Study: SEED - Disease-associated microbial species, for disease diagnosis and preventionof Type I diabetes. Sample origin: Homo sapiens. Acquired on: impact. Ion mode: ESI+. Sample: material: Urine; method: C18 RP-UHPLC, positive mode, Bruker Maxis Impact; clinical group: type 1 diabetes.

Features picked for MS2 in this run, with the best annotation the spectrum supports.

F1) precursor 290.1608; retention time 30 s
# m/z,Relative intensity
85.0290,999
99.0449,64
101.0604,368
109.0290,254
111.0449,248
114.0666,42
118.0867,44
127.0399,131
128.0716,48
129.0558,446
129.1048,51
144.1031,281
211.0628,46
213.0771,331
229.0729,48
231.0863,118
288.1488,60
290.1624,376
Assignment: Lipid: CAR 6:1;O2 (C13H23NO6, [M+H]+). The places of the oxygens and of any double bond are not determined.
Peak formulas, by exact mass: m/z 85.0290 C4H5O2+; m/z 99.0449 C5H7O2+; m/z 101.0604 C5H9O2+; m/z 109.0290 C6H5O2+; m/z 111.0449 C6H7O2+; m/z 118.0867 C5H12NO2+; m/z 127.0399 C6H7O3+; m/z 128.0716 C6H10NO2+; m/z 129.0558 C6H9O3+; m/z 144.1031 C7H14NO2+; m/z 213.0771 C10H13O5+; m/z 290.1624 precursor

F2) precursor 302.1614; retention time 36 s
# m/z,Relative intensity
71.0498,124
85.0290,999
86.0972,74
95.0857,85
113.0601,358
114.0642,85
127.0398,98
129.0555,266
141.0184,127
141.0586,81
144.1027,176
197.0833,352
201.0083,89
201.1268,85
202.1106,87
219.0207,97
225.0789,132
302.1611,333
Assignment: [M+H]+ of CAR 7:2;O2, C14H23NO6 (rule-based lipid annotation). The places of the oxygens and of any double bond are not determined.
Peak formulas, by exact mass: m/z 71.0498 C4H7O+; m/z 85.0290 C4H5O2+; m/z 86.0972 C5H12N+; m/z 95.0857 C7H11+; m/z 113.0601 C6H9O2+; m/z 127.0398 C6H7O3+; m/z 129.0555 C6H9O3+; m/z 141.0184 C6H5O4+; m/z 144.1027 C7H14NO2+; m/z 197.0833 C10H13O4+; m/z 202.1106 C9H16NO4+; m/z 225.0789 C11H13O5+; m/z 302.1611 precursor

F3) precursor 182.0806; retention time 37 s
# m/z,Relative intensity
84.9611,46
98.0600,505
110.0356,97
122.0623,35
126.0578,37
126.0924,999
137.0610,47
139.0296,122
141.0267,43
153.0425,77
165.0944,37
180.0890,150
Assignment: C7H13NNaO3+; most likely C7H13NO3 as [M+Na]+. No structure assigned. Another ion of the same compound would help confirm this. Estimated probability 0.90.
Peak formulas, by exact mass: m/z 98.0600 C5H8NO+

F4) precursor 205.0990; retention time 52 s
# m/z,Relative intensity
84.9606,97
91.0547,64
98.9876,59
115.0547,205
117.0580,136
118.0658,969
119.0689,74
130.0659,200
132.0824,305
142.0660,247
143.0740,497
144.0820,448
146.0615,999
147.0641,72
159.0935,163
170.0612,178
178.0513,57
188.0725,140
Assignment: C11H12N2O2, seen as [M+H]+. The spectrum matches Tryptophan, c1cccc2[nH]cc(CC(N)C(=O)O)c12 (MSI level 2).
Peak formulas, by exact mass: m/z 91.0547 C7H7+; m/z 115.0547 C9H7+; m/z 117.0580 C8H7N+•; m/z 118.0658 C8H8N+ from *c1c[nH]c2ccccc12; m/z 130.0659 C9H8N+ indolylmethyl (quinolinium); m/z 132.0824 C9H10N+ from *Cc1c[nH]c2ccccc12; m/z 142.0660 C10H8N+; m/z 143.0740 C10H9N+•; m/z 144.0820 C10H10N+; m/z 146.0615 C9H8NO+; m/z 159.0935 C10H11N2+ tryptophan immonium; m/z 170.0612 C11H8NO+; m/z 188.0725 C11H10NO2+

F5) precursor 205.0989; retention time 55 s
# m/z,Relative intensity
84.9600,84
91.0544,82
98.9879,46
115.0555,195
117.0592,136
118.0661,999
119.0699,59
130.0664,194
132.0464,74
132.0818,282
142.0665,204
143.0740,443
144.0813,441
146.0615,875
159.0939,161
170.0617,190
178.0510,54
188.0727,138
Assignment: Putatively Tryptophan (C11H12N2O2, [M+H]+): NC(Cc1c[nH]c2ccccc12)C(=O)O.
Peak formulas, by exact mass: m/z 91.0544 C7H7+; m/z 115.0555 C9H7+; m/z 117.0592 C8H7N+•; m/z 118.0661 C8H8N+ from *c1c[nH]c2ccccc12; m/z 130.0664 C9H8N+ indolylmethyl (quinolinium); m/z 132.0818 C9H10N+ from *Cc1c[nH]c2ccccc12; m/z 142.0665 C10H8N+; m/z 143.0740 C10H9N+•; m/z 144.0813 C10H10N+; m/z 146.0615 C9H8NO+; m/z 159.0939 C10H11N2+ tryptophan immonium; m/z 170.0617 C11H8NO+; m/z 188.0727 C11H10NO2+

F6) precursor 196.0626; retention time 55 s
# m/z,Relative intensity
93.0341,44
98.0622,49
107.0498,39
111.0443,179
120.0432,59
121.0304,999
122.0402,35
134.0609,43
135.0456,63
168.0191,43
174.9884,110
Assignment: Composition C9H10NO4+; not identified further. Estimated probability 1.00.
Peak formulas, by exact mass: m/z 93.0341 C6H5O+; m/z 111.0443 C6H7O2+; m/z 121.0304 C7H5O2+; m/z 134.0609 C8H8NO+; m/z 135.0456 C8H7O2+

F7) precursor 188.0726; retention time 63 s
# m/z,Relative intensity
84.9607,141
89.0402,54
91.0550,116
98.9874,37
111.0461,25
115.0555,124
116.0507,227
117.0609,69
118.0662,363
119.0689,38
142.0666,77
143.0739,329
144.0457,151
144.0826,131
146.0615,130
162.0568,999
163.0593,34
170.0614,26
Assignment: Composition C11H10NO2+; not identified further. Estimated probability 1.00.
Peak formulas, by exact mass: m/z 89.0402 C7H5+; m/z 91.0550 C7H7+; m/z 115.0555 C9H7+; m/z 116.0507 C8H6N+; m/z 118.0662 C8H8N+; m/z 142.0666 C10H8N+; m/z 143.0739 C10H9N+•; m/z 144.0457 C9H6NO+; m/z 144.0826 C10H10N+; m/z 146.0615 C9H8NO+; m/z 162.0568 C9H8NO2+

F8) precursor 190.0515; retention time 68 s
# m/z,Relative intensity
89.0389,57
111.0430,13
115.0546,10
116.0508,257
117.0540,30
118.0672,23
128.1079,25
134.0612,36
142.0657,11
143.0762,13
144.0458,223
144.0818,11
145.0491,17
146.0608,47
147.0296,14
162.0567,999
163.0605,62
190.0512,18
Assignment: Level 2: Kynurenic acid | C10H7NO3 | [M+H]+ | O=C(O)c1cc(=O)c2ccccc2[nH]1.
Peak formulas, by exact mass: m/z 89.0389 C7H5+; m/z 116.0508 C8H6N+; m/z 134.0612 C8H8NO+; m/z 144.0458 C9H6NO+; m/z 162.0567 C9H8NO2+; m/z 190.0512 precursor

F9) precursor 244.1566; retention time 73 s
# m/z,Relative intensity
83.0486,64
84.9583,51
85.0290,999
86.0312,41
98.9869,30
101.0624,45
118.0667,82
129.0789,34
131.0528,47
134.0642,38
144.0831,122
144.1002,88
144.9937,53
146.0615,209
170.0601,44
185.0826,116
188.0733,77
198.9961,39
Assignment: Composition C12H22NO4+; not identified further. Estimated probability 1.00.
Peak formulas, by exact mass: m/z 83.0486 C5H7O+; m/z 85.0290 C4H5O2+; m/z 118.0667 C8H8N+; m/z 144.0831 C10H10N+; m/z 146.0615 C9H8NO+; m/z 185.0826 C9H13O4+

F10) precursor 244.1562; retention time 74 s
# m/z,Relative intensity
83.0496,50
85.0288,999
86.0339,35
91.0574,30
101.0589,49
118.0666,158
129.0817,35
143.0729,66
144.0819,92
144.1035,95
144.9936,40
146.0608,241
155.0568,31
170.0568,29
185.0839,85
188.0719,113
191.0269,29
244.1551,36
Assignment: CAR 5:1, C12H21NO4, [M+H]+; acylcarnitine by its class-specific fragments. Double-bond position and branching are not determined.
Peak formulas, by exact mass: m/z 83.0496 C5H7O+; m/z 85.0288 C4H5O2+; m/z 118.0666 C8H8N+; m/z 144.0819 C10H10N+; m/z 144.1035 C7H14NO2+; m/z 146.0608 C9H8NO+; m/z 244.1551 precursor

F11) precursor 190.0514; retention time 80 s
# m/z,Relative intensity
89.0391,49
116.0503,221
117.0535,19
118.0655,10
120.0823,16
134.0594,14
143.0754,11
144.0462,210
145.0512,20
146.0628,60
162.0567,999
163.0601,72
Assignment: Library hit: Kynurenic acid; C10H7NO3; [M+H]+; O=C(O)c1cc(=O)c2ccccc2[nH]1. The isomer 1-oxo-1,2-dihydroisoquinoline-3-carboxylic acid (O=C(O)c1cc2ccccc2c(=O)[nH]1) fits about as well.
Peak formulas, by exact mass: m/z 89.0391 C7H5+; m/z 116.0503 C8H6N+; m/z 144.0462 C9H6NO+; m/z 162.0567 C9H8NO2+

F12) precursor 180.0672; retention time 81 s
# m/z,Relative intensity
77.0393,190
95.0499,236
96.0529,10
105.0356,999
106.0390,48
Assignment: Composition C9H10NO3+; not identified further. Likely class: Benzene and substituted derivatives. Estimated probability 1.00.
Peak formulas, by exact mass: m/z 77.0393 C6H5+; m/z 95.0499 C6H7O+; m/z 105.0356 C7H5O+

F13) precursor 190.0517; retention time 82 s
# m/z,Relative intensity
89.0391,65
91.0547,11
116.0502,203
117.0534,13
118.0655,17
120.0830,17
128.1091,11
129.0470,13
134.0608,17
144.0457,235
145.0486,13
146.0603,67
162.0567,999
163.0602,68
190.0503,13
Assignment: C10H7NO3, seen as [M+H]+. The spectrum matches Kynurenic acid, O=C(O)c1cc(=O)c2ccccc2[nH]1 (MSI level 2). The spectrum does not separate it from 1-oxo-1,2-dihydroisoquinoline-3-carboxylic acid (O=C(O)c1cc2ccccc2c(=O)[nH]1).
Peak formulas, by exact mass: m/z 89.0391 C7H5+; m/z 116.0502 C8H6N+; m/z 134.0608 C8H8NO+; m/z 144.0457 C9H6NO+; m/z 162.0567 C9H8NO2+; m/z 190.0503 precursor

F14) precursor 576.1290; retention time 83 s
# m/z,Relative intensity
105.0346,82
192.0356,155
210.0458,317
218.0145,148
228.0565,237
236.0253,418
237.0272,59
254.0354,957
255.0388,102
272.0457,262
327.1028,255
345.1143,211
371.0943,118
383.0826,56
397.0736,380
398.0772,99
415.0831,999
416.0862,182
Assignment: Unassigned.

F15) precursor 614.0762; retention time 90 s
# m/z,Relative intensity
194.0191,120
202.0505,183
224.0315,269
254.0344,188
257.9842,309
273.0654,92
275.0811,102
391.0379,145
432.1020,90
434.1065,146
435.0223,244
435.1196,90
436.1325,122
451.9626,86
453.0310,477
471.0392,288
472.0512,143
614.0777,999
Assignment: Not annotated.

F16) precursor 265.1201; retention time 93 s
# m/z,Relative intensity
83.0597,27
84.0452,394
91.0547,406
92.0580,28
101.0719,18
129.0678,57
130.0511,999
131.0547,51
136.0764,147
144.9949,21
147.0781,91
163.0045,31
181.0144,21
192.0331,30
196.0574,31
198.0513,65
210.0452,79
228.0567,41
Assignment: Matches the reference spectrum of Phenylacetylglutamine. Formula C13H16N2O4, ion [M+H]+, structure N=C(O)CCC(N=C(O)Cc1ccccc1)C(=O)O. Isomers are not excluded.
Peak formulas, by exact mass: m/z 84.0452 C4H6NO+; m/z 91.0547 C7H7+ benzyl/tropylium; m/z 101.0719 C4H9N2O+; m/z 129.0678 C5H9N2O2+; m/z 130.0511 C5H8NO3+ from *C(CCC(=N)O)C(=O)O; m/z 136.0764 C8H10NO+ from *N=C(O)Cc1ccccc1; m/z 147.0781 C5H11N2O3+

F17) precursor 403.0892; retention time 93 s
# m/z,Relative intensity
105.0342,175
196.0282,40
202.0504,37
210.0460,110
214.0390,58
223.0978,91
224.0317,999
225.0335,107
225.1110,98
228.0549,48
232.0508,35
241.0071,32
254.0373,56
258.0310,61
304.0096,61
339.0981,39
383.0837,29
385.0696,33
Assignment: No confident match or formula.

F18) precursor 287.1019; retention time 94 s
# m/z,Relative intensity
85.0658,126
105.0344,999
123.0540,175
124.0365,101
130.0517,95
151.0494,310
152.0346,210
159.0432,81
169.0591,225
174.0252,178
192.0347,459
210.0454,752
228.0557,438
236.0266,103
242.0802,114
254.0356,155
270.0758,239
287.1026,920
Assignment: Phenylacetylglutamine, NC(=O)CCC(NC(=O)Cc1ccccc1)C(=O)O; C13H16N2O4, [M+Na]+. No standard was run. Likely class: Carboxylic acids and derivatives. Estimated probability 0.90.
Peak formulas, by exact mass: m/z 85.0658 C5H9O+; m/z 105.0344 C7H5O+; m/z 123.0540 C4H8N2NaO+; m/z 130.0517 C5H8NO3+ from *C(CCC(N)=O)C(=O)O; m/z 151.0494 C5H8N2NaO2+; m/z 152.0346 C7H6NO3+; m/z 159.0432 C8H8NaO2+; m/z 169.0591 C5H10N2NaO3+; m/z 242.0802 C12H13NNaO3+; m/z 270.0758 C13H13NNaO4+; m/z 287.1026 precursor
Possible structures for C13H16N2O4 [M+Na]+ (probability): Phenylacetylglutamine, NC(=O)CCC(NC(=O)Cc1ccccc1)C(=O)O 0.90; not listed 0.10

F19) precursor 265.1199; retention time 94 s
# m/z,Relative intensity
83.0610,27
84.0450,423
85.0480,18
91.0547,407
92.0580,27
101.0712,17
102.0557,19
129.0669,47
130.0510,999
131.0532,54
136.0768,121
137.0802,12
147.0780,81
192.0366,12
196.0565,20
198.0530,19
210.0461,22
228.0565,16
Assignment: [M+H]+ of Phenylacetylglutamine (C13H16N2O4); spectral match. N=C(O)CCC(N=C(O)Cc1ccccc1)C(=O)O Stereochemistry is not determined.
Peak formulas, by exact mass: m/z 83.0610 C4H7N2+; m/z 84.0450 C4H6NO+; m/z 91.0547 C7H7+ benzyl/tropylium; m/z 101.0712 C4H9N2O+; m/z 102.0557 C4H8NO2+; m/z 129.0669 C5H9N2O2+; m/z 130.0510 C5H8NO3+ from *C(CCC(=N)O)C(=O)O; m/z 136.0768 C8H10NO+ from *N=C(O)Cc1ccccc1; m/z 147.0780 C5H11N2O3+

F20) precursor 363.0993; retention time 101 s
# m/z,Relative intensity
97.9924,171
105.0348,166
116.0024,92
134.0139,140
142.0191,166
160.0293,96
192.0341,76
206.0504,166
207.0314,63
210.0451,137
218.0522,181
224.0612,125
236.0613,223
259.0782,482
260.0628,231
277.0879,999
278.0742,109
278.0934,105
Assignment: Unassigned.

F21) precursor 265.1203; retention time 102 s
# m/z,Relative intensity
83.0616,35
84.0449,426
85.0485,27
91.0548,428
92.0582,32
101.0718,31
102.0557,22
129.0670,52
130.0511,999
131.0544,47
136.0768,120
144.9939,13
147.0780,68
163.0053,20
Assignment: Level 2: Phenylacetylglutamine | C13H16N2O4 | [M+H]+ | C(CCC(=N)O)(N=C(O)Cc1ccccc1)C(=O)O.
Peak formulas, by exact mass: m/z 83.0616 C4H7N2+; m/z 84.0449 C4H6NO+; m/z 91.0548 C7H7+ benzyl/tropylium; m/z 101.0718 C4H9N2O+; m/z 102.0557 C4H8NO2+; m/z 129.0670 C5H9N2O2+; m/z 130.0511 C5H8NO3+ from *C(CCC(=N)O)C(=O)O; m/z 136.0768 C8H10NO+ from *N=C(O)Cc1ccccc1; m/z 147.0780 C5H11N2O3+

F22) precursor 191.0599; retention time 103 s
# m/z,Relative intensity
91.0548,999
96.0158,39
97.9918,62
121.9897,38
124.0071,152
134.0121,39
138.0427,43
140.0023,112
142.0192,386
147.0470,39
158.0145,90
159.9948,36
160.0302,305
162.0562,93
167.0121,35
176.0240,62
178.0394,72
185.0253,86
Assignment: No confident match or formula.

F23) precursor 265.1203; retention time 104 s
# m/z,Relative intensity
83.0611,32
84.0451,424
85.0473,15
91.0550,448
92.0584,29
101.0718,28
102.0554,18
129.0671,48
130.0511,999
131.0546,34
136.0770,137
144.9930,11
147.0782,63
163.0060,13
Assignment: [M+H]+, C13H16N2O4, N=C(O)CCC(N=C(O)Cc1ccccc1)C(=O)O, Phenylacetylglutamine [level 2] Regioisomers cannot be ruled out by MS2.
Peak formulas, by exact mass: m/z 83.0611 C4H7N2+; m/z 84.0451 C4H6NO+; m/z 91.0550 C7H7+ benzyl/tropylium; m/z 101.0718 C4H9N2O+; m/z 102.0554 C4H8NO2+; m/z 129.0671 C5H9N2O2+; m/z 130.0511 C5H8NO3+ from *C(CCC(=N)O)C(=O)O; m/z 136.0770 C8H10NO+ from *N=C(O)Cc1ccccc1; m/z 147.0782 C5H11N2O3+

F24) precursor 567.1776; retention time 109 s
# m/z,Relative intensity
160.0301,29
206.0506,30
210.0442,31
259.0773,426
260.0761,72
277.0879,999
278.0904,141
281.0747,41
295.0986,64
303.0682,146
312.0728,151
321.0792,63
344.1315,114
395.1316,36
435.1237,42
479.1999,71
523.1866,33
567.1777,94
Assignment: Unknown.

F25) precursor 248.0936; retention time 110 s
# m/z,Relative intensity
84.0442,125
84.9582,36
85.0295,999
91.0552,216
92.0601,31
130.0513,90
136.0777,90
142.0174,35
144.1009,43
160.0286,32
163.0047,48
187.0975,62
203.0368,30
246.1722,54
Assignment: C13H14NO4+; most likely C13H13NO4 as [M+H]+. No structure assigned. Estimated probability 0.74.
Peak formulas, by exact mass: m/z 84.0442 C4H6NO+; m/z 85.0295 C4H5O2+; m/z 91.0552 C7H7+; m/z 130.0513 C5H8NO3+; m/z 136.0777 C8H10NO+

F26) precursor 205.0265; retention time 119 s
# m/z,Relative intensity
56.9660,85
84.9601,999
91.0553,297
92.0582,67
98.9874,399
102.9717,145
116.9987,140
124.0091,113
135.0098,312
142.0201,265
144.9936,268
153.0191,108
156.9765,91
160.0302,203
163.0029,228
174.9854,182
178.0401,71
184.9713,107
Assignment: No annotation.

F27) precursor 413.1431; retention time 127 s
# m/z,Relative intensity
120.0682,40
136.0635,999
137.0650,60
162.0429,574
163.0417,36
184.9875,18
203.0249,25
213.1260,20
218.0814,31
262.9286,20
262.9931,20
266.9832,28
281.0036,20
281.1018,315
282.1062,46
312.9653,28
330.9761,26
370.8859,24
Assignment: [M+H]+, C15H20N6O8, CC(O)C(NC(=O)Nc1ncnc2c1ncn2C1OC(CO)C(O)C1O)C(=O)O, N6-Threonylcarbamoyladenosine [level 2].
Peak formulas, by exact mass: m/z 136.0635 C5H6N5+ protonated adenine; m/z 162.0429 C6H4N5O+; m/z 281.1018 C10H13N6O4+ from *n1cnc2c(NC(=O)NC(C(=O)O)C(C)O)ncnc21

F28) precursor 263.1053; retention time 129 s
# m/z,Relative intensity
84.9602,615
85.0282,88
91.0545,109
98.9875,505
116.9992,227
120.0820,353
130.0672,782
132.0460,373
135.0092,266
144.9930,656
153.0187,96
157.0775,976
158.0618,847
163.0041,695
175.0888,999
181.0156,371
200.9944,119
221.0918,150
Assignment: C13H15N2O4+; most likely C13H14N2O4 as [M+H]+. No structure assigned. Estimated probability 0.98.
Peak formulas, by exact mass: m/z 85.0282 C4H5O2+; m/z 91.0545 C7H7+; m/z 120.0820 C8H10N+; m/z 130.0672 C9H8N+; m/z 132.0460 C8H6NO+; m/z 153.0187 C7H5O4+; m/z 157.0775 C10H9N2+; m/z 158.0618 C10H8NO+; m/z 175.0888 C10H11N2O+
Possible structures for C13H14N2O4 [M+H]+ (probability): 2-acetamido-3-(2-oxo-1,3-dihydroindol-3-yl)propanoic acid, CC(=O)NC(CC1C(=O)Nc2ccccc21)C(=O)O 0.30; CC(=O)N1C(C(=O)O)CC2(O)c3ccccc3NC12 0.15; not listed 0.55

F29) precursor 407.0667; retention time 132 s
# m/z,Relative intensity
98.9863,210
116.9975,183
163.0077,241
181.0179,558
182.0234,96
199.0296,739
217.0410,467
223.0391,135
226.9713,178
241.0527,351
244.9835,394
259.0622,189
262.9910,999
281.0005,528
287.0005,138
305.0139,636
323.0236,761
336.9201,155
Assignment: No annotation.
